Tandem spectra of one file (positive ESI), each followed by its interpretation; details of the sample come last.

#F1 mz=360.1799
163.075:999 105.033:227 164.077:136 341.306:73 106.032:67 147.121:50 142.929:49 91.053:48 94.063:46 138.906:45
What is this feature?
The ion is C20H26NO5+. Retention 8.0 min.
Peak assignments: 105.033 C7H5O+ | 163.075 C10H11O2+

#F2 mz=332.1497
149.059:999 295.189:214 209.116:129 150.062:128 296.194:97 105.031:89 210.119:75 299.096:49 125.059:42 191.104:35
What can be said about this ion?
The ion is C18H22NO5+. Retention 3.9 min.
Peak assignments: 125.059 C7H9O2+ | 149.059 C9H9O2+ | 209.116 C12H17O3+

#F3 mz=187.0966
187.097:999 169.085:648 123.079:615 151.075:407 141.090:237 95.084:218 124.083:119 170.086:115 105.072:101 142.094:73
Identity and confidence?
Likely formula C9H14O4 ([M+H]+, ion C9H15O4+). Retention 2.3 min.
Peak assignments: 95.084 C7H11+ (C2H4O4 lost) | 123.079 C8H11O+ (CH2O2 + H2O lost) | 141.090 C8H13O2+ (CH2O2 lost) | 151.075 C9H11O2+ (2 H2O lost) | 169.085 C9H13O3+ (H2O lost) | 187.097 C9H15O4+ precursor

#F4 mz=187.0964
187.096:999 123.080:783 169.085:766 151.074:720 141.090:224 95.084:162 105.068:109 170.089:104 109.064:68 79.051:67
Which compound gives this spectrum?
Likely formula C9H14O4 ([M+H]+, ion C9H15O4+). Retention 2.3 min.
Ranked candidates for C9H14O4 [M+H]+: 3-(7-oxooxepan-2-yl)propanoic acid, O=C(O)CCC1CCCCC(=O)O1 (6%) | none of these (94%)
Peak assignments: 109.064 C7H9O+ (C2H6O3 lost) | 123.080 C8H11O+ (CH2O2 + H2O lost) | 141.090 C8H13O2+ (CH2O2 lost) | 151.074 C9H11O2+ (2 H2O lost) | 169.085 C9H13O3+ (H2O lost) | 187.096 C9H15O4+ precursor

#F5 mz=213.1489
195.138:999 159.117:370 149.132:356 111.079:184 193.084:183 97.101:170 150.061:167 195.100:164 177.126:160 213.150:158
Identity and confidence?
The ion is C12H21O3+. Retention 4.3 min.
Peak assignments: 97.101 C7H13+ | 111.079 C7H11O+ | 149.132 C11H17+ (CH2O2 + H2O lost) | 177.126 C12H17O+ (2 H2O lost) | 195.138 C12H19O2+ (H2O lost) | 213.150 C12H21O3+ precursor

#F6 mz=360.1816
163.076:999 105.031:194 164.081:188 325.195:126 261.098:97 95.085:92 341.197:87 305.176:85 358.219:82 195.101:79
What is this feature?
The ion is C20H26NO5+. Retention 4.3 min.
Peak assignments: 95.085 C7H11+ | 163.076 C10H11O2+ | 195.101 C11H15O3+

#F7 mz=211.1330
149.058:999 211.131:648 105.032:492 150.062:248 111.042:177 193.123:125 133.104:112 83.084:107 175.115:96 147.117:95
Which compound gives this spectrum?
The ion is C12H19O3+. Retention 4.5 min.
Ranked candidates for C12H18O3 [M+H]+: Polisin B, CC1=CCC(C2(C)CCC(=O)O2)CC1O (8%) | C=CC(C)(O)CC=CC1(C)CCC(=O)O1 (4%) | none of these (88%)
Peak assignments: 105.032 C7H5O+ | 147.117 C11H15+ (CH2O2 + H2O lost) | 149.058 C9H9O2+ (C3H10O lost) | 193.123 C12H17O2+ (H2O lost) | 211.131 C12H19O3+ precursor

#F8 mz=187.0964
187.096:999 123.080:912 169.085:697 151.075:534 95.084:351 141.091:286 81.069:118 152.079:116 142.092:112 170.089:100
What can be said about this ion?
The ion is C9H15O4+. Retention 2.4 min.
Peak assignments: 81.069 C6H9+ | 123.080 C8H11O+ (CH2O2 + H2O lost) | 141.091 C8H13O2+ (CH2O2 lost) | 151.075 C9H11O2+ (2 H2O lost) | 169.085 C9H13O3+ (H2O lost) | 187.096 C9H15O4+ precursor

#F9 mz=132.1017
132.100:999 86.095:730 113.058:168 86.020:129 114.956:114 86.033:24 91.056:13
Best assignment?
Likely formula C6H13NO2 ([M+H]+, ion C6H14NO2+). Retention 2.1 min.
Ranked candidates for C6H13NO2 [M+H]+: Leucine, CC(C)CC(N)C(=O)O (29%) | Isoleucine, CCC(C)C(N)C(=O)O (3%) | none of these (68%)
Peak assignments: 86.095 C5H12N+ (CH2O2 lost) | 132.100 C6H14NO2+ precursor

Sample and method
Organism: Homo sapiens
Acquired on: maXis
Preparation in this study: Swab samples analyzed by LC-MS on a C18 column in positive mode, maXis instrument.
Method: C18 column, positive mode, maXis
Material: skin swab, nose
Dataset: Surferbiome London
Keywords: surferbiome, american gut
